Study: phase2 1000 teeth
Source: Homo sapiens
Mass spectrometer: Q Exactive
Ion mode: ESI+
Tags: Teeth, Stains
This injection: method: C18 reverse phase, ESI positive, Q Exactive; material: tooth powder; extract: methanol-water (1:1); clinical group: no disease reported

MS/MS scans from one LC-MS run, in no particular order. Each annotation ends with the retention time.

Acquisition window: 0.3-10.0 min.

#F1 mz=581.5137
81.0701 (69) [C6H9+]  83.0857 (68) [C6H11+]  95.0856 (77) [C7H11+]  97.1012 (100) [C7H13+]  109.1011 (44) [C8H13+]  111.1170 (55) [C8H15+]  121.1011 (40) [C9H13+]  161.1326 (38) [C12H17+]  245.2263 (73) [C18H29+]  263.2367 (78) [C18H31O+]
-> Ion formula probably C36H69O5+. Confidence 0.72. RT 7.9 min.

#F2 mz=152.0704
88.0043 (18)  93.0573 (18) [C6H7N+•]  97.0096 (11)  106.0651 (8) [C7H8N+ (CH2O2 lost)]  108.0808 (58) [C7H10N+ (CO2 lost)]  111.0204 (7)  115.9641 (6)  134.0600 (100) [C8H8NO+ (H2O lost)]  152.0707 (53) [precursor]
-> Ion C8H10NO2+, likely [M+H]+ of C8H9NO2; structure open. Likely class: Benzene and substituted derivatives. Confidence 1.00. RT 7.4 min.
Chance of each structure for C8H9NO2 [M+H]+: 4-(Methylamino)benzoic acid, CNc1ccc(C(=O)O)cc1 0.37; 1-methyl-6-methylidenepyridine-3-carboxylic acid, C=C1C=CC(C(=O)O)=CN1C 0.14; not listed 0.49

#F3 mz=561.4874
81.0700 (68) [C6H9+]  83.0857 (15) [C6H11+]  95.0855 (85) [C7H11+]  109.1012 (48) [C8H13+]  121.1012 (15) [C9H13+]  123.1168 (27) [C9H15+]  135.1169 (16) [C10H15+]  137.1326 (18) [C10H17+]  279.2317 (87) [C18H31O2+]  561.4879 (100) [precursor]
-> Composition C36H65O4+; not identified further. Likely class: Fatty Acyls. Confidence 1.00. RT 7.7 min.

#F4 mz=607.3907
327.0778 (34) [C18H16O4P+]  383.1410 (40) [C22H24O4P+]  439.2032 (48) [C26H32O4P+]  495.2658 (100) [C30H40O4P+]  551.3281 (39) [C34H48O4P+ (C4H8 lost)]  607.3903 (9) [precursor]
-> Ion C38H56O4P+, likely [M+H]+ of C38H55O4P; structure open. Confidence 0.97. RT 8.1 min.
Chance of each structure for C38H55O4P [M+H]+: CC(C)(C)c1ccc(OP(=O)(Oc2ccc(C(C)(C)C)cc2C(C)(C)C)Oc2ccc(C(C)(C)C)cc2C(C)(C)C)cc1 (in silico) 0.15; (2-tert-butylphenyl) bis(2,4-ditert-butylphenyl) phosphate, CC(C)(C)c1ccc(OP(=O)(Oc2ccccc2C(C)(C)C)Oc2ccc(C(C)(C)C)cc2C(C)(C)C)c(C(C)(C)C)c1 0.14; not listed 0.71

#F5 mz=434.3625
133.0885 (26)  134.0965 (9) [C9H12N+]  160.1120 (12) [C11H14N+]  178.1226 (50) [C11H16NO+]  283.2628 (100) [C18H35O2+]  434.3625 (44) [precursor]
-> Ion C27H48NO3+, likely [M+H]+ of C27H47NO3; structure open. Confidence 0.98. RT 7.5 min.
Chance of each structure for C27H47NO3 [M+H]+: CCCCCCCCCCCCCCCC(=O)OCCN(CCO)c1ccc(C)cc1 (in silico) 0.21; CCCCCCCCCCCCCCCC(=O)OCCN(CCO)c1cccc(C)c1 (in silico) 0.03; not listed 0.76

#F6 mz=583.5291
81.0701 (29) [C6H9+]  83.0856 (27) [C6H11+]  95.0855 (34) [C7H11+]  97.1012 (30) [C7H13+]  121.1012 (30) [C9H13+]  135.1168 (34) [C10H15+]  149.1324 (24) [C11H17+]  247.2420 (55) [C18H31+]  265.2524 (100) [C18H33O+]  283.2626 (49) [C18H35O2+]
-> Ion C36H71O5+, likely [M+H]+ of C36H70O5; structure open. Likely class: Fatty Acyls. Confidence 0.93. RT 8.1 min.
Chance of each structure for C36H70O5 [M+H]+: 12-(12-hydroxyoctadecanoyloxy)octadecanoic acid, CCCCCCC(O)CCCCCCCCCCC(=O)OC(CCCCCC)CCCCCCCCCCC(=O)O 0.17; 12-(7-hydroxyoctadecanoyloxy)octadecanoic acid, CCCCCCCCCCCC(O)CCCCCC(=O)OC(CCCCCC)CCCCCCCCCCC(=O)O 0.05; 8-hydroxyoctadecanoyl 8-hydroxyoctadecanoate, CCCCCCCCCCC(O)CCCCCCC(=O)OC(=O)CCCCCCC(O)CCCCCCCCCC 0.03; not listed 0.75

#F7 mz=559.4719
81.0700 (22) [C6H9+]  93.0699 (14) [C7H9+]  95.0856 (20) [C7H11+]  107.0854 (12) [C8H11+]  109.1011 (12) [C8H13+]  119.0856 (11) [C9H11+]  121.1011 (16) [C9H13+]  135.1168 (16) [C10H15+]  277.2161 (27) [C18H29O2+]  559.4722 (100) [precursor]
-> Composition C36H63O4+; not identified further. Likely class: Fatty Acyls. Confidence 0.98. RT 7.6 min.

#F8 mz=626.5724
81.0702 (49) [C6H9+]  83.0857 (46) [C6H11+]  95.0855 (38) [C7H11+]  97.1012 (49) [C7H13+]  109.1012 (34) [C8H13+]  111.1169 (37) [C8H15+]  175.1482 (30) [C13H19+]  245.2269 (58) [C18H29+]  263.2368 (100) [C18H31O+]  313.2732 (39) [C19H37O3+]
-> Ion C38H76NO5+, likely [M+NH4]+ of C38H72O5; structure open. Confidence 0.88. RT 7.9 min.

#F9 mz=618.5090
81.0700 (9) [C6H9+]  95.0855 (5) [C7H11+]  133.1012 (10) [C10H13+]  145.1012 (13) [C11H13+]  147.1167 (7) [C11H15+]  159.1169 (11) [C12H15+]  173.1326 (4) [C13H17+]  367.3361 (100) [C27H43+]
-> Ion formula probably C38H68NO5+. Confidence 0.89. RT 7.8 min.

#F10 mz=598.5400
81.0700 (15) [C6H9+]  83.0857 (13) [C6H11+]  95.0854 (10) [C7H11+]  97.1012 (20) [C7H13+]  111.1167 (10) [C8H15+]  123.1167 (10) [C9H15+]  141.1274 (18) [C9H17O+]  245.2263 (16) [C18H29+]  263.2368 (20) [C18H31O+]  299.2576 (100) [C18H35O3+]
-> Ion C36H72NO5+, likely [M+NH4]+ of C36H68O5; structure open. Confidence 0.89. RT 8.1 min.

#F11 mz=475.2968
251.0467 (61) [C12H12O4P+]  307.1089 (58) [C16H20O4P+]  363.1721 (100) [C20H28O4P+]  419.2344 (18) [C24H36O4P+ (C4H8 lost)]
-> Ion C28H44O4P+, likely [M+H]+ of C28H43O4P; structure open. Confidence 0.99. RT 7.7 min.
Chance of each structure for C28H43O4P [M+H]+: bis(2,4-ditert-butylphenyl) hydrogen phosphate, CC(C)(C)c1ccc(OP(=O)(O)Oc2ccc(C(C)(C)C)cc2C(C)(C)C)c(C(C)(C)C)c1 0.36; not listed 0.64

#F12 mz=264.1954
108.0807 (8) [C7H10N+]  134.0600 (10) [C8H8NO+]  137.0471 (15) [C7H7NO2+•]  152.0706 (100) [C8H10NO2+]  264.1956 (70) [precursor]
-> Ion C16H26NO2+, likely [M+H]+ of C16H25NO2; structure open. Likely class: Benzene and substituted derivatives. Confidence 0.99. RT 7.4 min.
Chance of each structure for C16H25NO2 [M+H]+: 2-ethylhexyl 4-(methylamino)benzoate, CCCCC(CC)COC(=O)c1ccc(NC)cc1 0.30; octan-2-yl 4-(methylamino)benzoate, CCCCCCC(C)OC(=O)c1ccc(NC)cc1 0.08; not listed 0.62

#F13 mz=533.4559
81.0700 (23) [C6H9+]  83.0857 (8) [C6H11+]  95.0855 (25) [C7H11+]  109.1012 (13) [C8H13+]  121.1011 (8) [C9H13+]  123.1168 (8) [C9H15+]  135.1167 (8) [C10H15+]  497.4335 (8) [C34H57O2+ (2 H2O lost)]  515.4453 (10) [C34H59O3+ (H2O lost)]  533.4562 (100) [precursor]
-> Ion formula probably C34H61O4+. Confidence 0.58. RT 7.5 min.

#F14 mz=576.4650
77.0057 (6) [C2H5OS+]  85.1013 (14) [C6H13+]  97.1012 (9) [C7H13+]  105.0005 (100) [C3H5O2S+]  111.1168 (8) [C8H15+]  123.0109 (8) [C3H7O3S+]  273.1882 (5) [C15H29O2S+]  291.1982 (6) [C15H31O3S+]  345.2097 (12)  531.4074 (11) [C30H59O5S+ (C2H7N lost)]
-> Composition C32H66NO5S+; not identified further. Confidence 0.96. RT 7.8 min.

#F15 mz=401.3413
81.0700 (11) [C6H9+]  95.0855 (13) [C7H11+]  107.0855 (4) [C8H11+]  109.1012 (6) [C8H13+]  157.1012 (4) [C12H13+]  159.1169 (6) [C12H15+]  175.1118 (8) [C12H15O+]  365.3204 (9) [C27H41+ (2 H2O lost)]  383.3310 (13) [C27H43O+ (H2O lost)]  401.3415 (100) [precursor]
-> Ion C27H45O2+, likely [M+H]+ of C27H44O2; structure open. Likely class: Steroids and steroid derivatives. Confidence 0.94. RT 7.1 min.
Chance of each structure for C27H44O2 [M+H]+: 7-Oxocholesterol, CC(C)CCCC(C)C1CCC2C3C(=O)C=C4CC(O)CCC4(C)C3CCC12C 0.30; CC(C)CCCC(C)C1CCC2C3C(C=O)=C4CC(O)CCC4(C)C3CCC12C 0.05; alfacalcidol, C=C1C(=CC=C2CCCC3(C)C2CCC3C(C)CCCC(C)C)CC(O)CC1O 0.05; not listed 0.60

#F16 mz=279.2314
81.0700 (98) [C6H9+]  93.0699 (22) [C7H9+]  95.0855 (100) [C7H11+]  107.0855 (23) [C8H11+]  109.1012 (44) [C8H13+]  121.1012 (25) [C9H13+]  123.1168 (28) [C9H15+]  135.1167 (22) [C10H15+]  137.1326 (19) [C10H17+]  279.2337 (61) [precursor]
-> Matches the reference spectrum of FA 18:3: C18H30O2, ion [M+H]+. The chain is known only by its carbons and double bonds. Class: fatty acid. RT 7.1 min.

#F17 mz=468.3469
164.0707 (14) [C9H10NO2+]  177.1275 (6) [C12H17O+]  205.1588 (100) [C14H21O+]  276.1955 (86) [C17H26NO2+]  468.3468 (17) [precursor]
-> Composition C30H46NO3+; not identified further. Likely class: Benzene and substituted derivatives. Confidence 0.99. RT 7.5 min.

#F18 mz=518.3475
87.0441 (4) [C4H7O2+]  101.0598 (6) [C5H9O2+]  155.1067 (100) [C9H15O2+]  234.1123 (11) [C13H16NO3+]  276.1954 (5) [C17H26NO2+]  346.2376 (17) [C21H32NO3+]  388.2119 (99) [C22H30NO5+]  406.2224 (51) [C22H32NO6+]  518.3481 (21) [precursor]
-> Ion formula probably C30H48NO6+. Confidence 0.81. RT 7.2 min.

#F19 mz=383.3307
81.0700 (13) [C6H9+]  95.0855 (12) [C7H11+]  109.1014 (7) [C8H13+]  135.1168 (8) [C10H15+]  149.1325 (5) [C11H17+]  161.0960 (9) [C11H13O+]  163.1482 (9) [C12H19+]  175.1119 (7) [C12H15O+]  247.2419 (14) [C18H31+]  383.3309 (100) [precursor]
-> Neutral formula C27H42O ([M+H]+); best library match Cholest-4,6-Dien-3-One, SMILES C1CC2C3C=CC4=CC(=O)CCC4(C)C3CCC2(C)C1C(C)CCCC(C)C. The isomer CC(C)CCCC(C)C1CCC2C3=CC=C4CC(=O)CCC4(C)C3CCC21C fits about as well. RT 7.9 min.

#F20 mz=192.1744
86.0964 (6) [C5H12N+]  91.0541 (70) [C7H7+]  100.1119 (35) [C6H14N+ (C7H8 lost)]  192.1745 (100) [precursor]
-> Composition C13H22N+; not identified further. Confidence 1.00. RT 9.7 min.
